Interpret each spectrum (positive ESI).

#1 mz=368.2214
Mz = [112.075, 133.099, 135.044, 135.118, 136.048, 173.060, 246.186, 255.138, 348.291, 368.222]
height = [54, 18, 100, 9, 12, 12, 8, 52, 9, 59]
Composition C23H30NO3+; not identified further. Confidence 0.99. tR 7.2 min.
Peak formulas, by exact mass: 112.075 = C6H10NO+; 173.060 = C11H9O2+; 255.138 = C17H19O2+; 368.222 = C23H30NO3+ precursor

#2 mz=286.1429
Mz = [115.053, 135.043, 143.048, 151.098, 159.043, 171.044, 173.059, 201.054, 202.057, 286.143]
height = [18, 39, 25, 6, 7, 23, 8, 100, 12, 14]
[M+H]+, C17H19NO3, O=C(C=CC=Cc1ccc2c(c1)OCO2)N1CCCCC1, Piperine [level 2]. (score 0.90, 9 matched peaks). tR 7.3 min.
Peak formulas, by exact mass: 115.053 = C9H7+; 143.048 = C10H7O+; 159.043 = C10H7O2+; 171.044 = C11H7O2+; 173.059 = C11H9O2+ from *C=CC=Cc1ccc2c(c1)OCO2; 201.054 = C12H9O3+ from *C(=O)C=CC=Cc1ccc2c(c1)OCO2; 286.143 = C17H20NO3+ precursor

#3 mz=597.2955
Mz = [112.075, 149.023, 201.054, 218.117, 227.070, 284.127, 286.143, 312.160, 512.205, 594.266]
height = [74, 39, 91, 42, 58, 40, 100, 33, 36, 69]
Ion C36H41N2O6+, likely [M+H]+ of C36H40N2O6; structure open. Likely class: Benzodioxoles. Confidence 0.91. tR 7.3 min.
Chance of each structure for C36H40N2O6 [M+H]+: O=C(C1C=CC(C=Cc2ccc3c(c2)OCO3)C(C=Cc2ccc3c(c2)OCO3)C1C(=O)N1CCCCC1)N1CCCCC1 0.05; Pipercyclobutanamide B, O=C(C=CC1C(C=CC=Cc2ccc3c(c2)OCO3)C(C(=O)N2CCCCC2)C1c1ccc2c(c1)OCO2)N1CCCCC1 0.05; O=C(C=CC1C(C=Cc2ccc3c(c2)OCO3)C(C=Cc2ccc3c(c2)OCO3)C1C(=O)N1CCCCC1)N1CCCCC1 0.03; other 0.87
Peak formulas, by exact mass: 112.075 = C6H10NO+; 149.023 = C8H5O3+; 201.054 = C12H9O3+; 218.117 = C13H16NO2+; 227.070 = C14H11O3+; 284.127 = C17H18NO3+; 286.143 = C17H20NO3+; 312.160 = C19H22NO3+; 512.205 = C31H30NO6+ (C5H11N lost)

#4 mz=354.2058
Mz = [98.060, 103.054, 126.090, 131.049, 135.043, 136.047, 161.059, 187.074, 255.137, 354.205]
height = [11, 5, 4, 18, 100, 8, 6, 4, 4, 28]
Composition C22H28NO3+; not identified further. Confidence 1.00. tR 7.3 min.
Peak formulas, by exact mass: 98.060 = C5H8NO+; 103.054 = C8H7+; 131.049 = C9H7O+; 161.059 = C10H9O2+; 187.074 = C12H11O2+; 255.137 = C17H19O2+ (C5H9NO lost); 354.205 = C22H28NO3+ precursor

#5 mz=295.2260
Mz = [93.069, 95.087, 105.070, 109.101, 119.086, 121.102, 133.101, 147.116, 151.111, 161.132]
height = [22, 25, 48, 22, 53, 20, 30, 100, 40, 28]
Composition C18H31O3+; not identified further. Confidence 1.00. tR 7.3 min.
Peak formulas, by exact mass: 93.069 = C7H9+; 105.070 = C8H9+; 109.101 = C8H13+; 119.086 = C9H11+; 121.102 = C9H13+; 133.101 = C10H13+; 147.116 = C11H15+; 151.111 = C10H15O+; 161.132 = C12H17+

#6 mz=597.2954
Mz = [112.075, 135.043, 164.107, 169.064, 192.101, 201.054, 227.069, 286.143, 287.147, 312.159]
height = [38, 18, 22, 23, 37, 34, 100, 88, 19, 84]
Ion C36H41N2O6+, likely [M+H]+ of C36H40N2O6; structure open. Confidence 0.98. tR 7.3 min.
Chance of each structure for C36H40N2O6 [M+H]+: O=C(C1C=CC(C=Cc2ccc3c(c2)OCO3)C(C=Cc2ccc3c(c2)OCO3)C1C(=O)N1CCCCC1)N1CCCCC1 0.07; Pipercyclobutanamide B, O=C(C=CC1C(C=CC=Cc2ccc3c(c2)OCO3)C(C(=O)N2CCCCC2)C1c1ccc2c(c1)OCO2)N1CCCCC1 0.05; O=C(C=CC1C(C=Cc2ccc3c(c2)OCO3)C(C=Cc2ccc3c(c2)OCO3)C1C(=O)N1CCCCC1)N1CCCCC1 0.04; O=C(C=CC1C(C=Cc2ccc3c(c2)OCO3)C(C=CC(=O)N2CCCCC2)C1c1ccc2c(c1)OCO2)N1CCCCC1 (in silico) 0.04; other 0.80
Peak formulas, by exact mass: 112.075 = C6H10NO+; 164.107 = C10H14NO+; 169.064 = C12H9O+; 192.101 = C11H14NO2+; 201.054 = C12H9O3+; 227.069 = C14H11O3+; 286.143 = C17H20NO3+; 312.159 = C19H22NO3+

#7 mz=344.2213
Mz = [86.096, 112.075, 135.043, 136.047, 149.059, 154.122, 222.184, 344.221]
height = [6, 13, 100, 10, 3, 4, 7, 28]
[M+H]+, C21H29NO3, O=C(CCCCCCC=Cc1ccc2c(c1)OCO2)N1CCCCC1, Piperolein B [level 2]. tR 7.4 min.
Peak formulas, by exact mass: 86.096 = C5H12N+ from *N1CCCCC1; 112.075 = C6H10NO+ from *C(=O)N1CCCCC1; 154.122 = C9H16NO+ from *CCCC(=O)N1CCCCC1; 222.184 = C14H24NO+ from *C=CCCCCCCC(=O)N1CCCCC1; 344.221 = C21H30NO3+ precursor

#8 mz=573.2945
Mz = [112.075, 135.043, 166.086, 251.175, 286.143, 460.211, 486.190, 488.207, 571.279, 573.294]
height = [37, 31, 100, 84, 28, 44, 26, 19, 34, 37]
Ion C34H41N2O6+, likely [M+H]+ of C34H40N2O6; structure open. Confidence 0.98. tR 7.4 min.
Chance of each structure for C34H40N2O6 [M+H]+: O=C(C1C=CC(c2ccc3c(c2)OCO3)C(C(=O)N2CCCCC2)C1CCc1ccc2c(c1)OCO2)N1CCCCC1 0.05; O=C(C1C(C=Cc2ccc3c(c2)OCO3)C(CCc2ccc3c(c2)OCO3)C1C(=O)N1CCCCC1)N1CCCCC1 (in silico) 0.04; O=C(C=CC1C(CCc2ccc3c(c2)OCO3)C(C(=O)N2CCCCC2)C1c1ccc2c(c1)OCO2)N1CCCCC1 0.03; other 0.88
Peak formulas, by exact mass: 112.075 = C6H10NO+; 166.086 = C9H12NO2+; 251.175 = C14H23N2O2+; 286.143 = C17H20NO3+; 460.211 = C28H30NO5+; 486.190 = C29H28NO6+ (C5H13N lost); 573.294 = C34H41N2O6+ precursor

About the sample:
Source given for the study: food metagenome
Mass spectrometer: maXis
Preparation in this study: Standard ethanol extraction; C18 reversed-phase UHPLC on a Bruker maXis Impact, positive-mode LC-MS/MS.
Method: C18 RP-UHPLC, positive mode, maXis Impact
Extract: ethanol
Project: GFOP - Food - Plate10 complex condiments
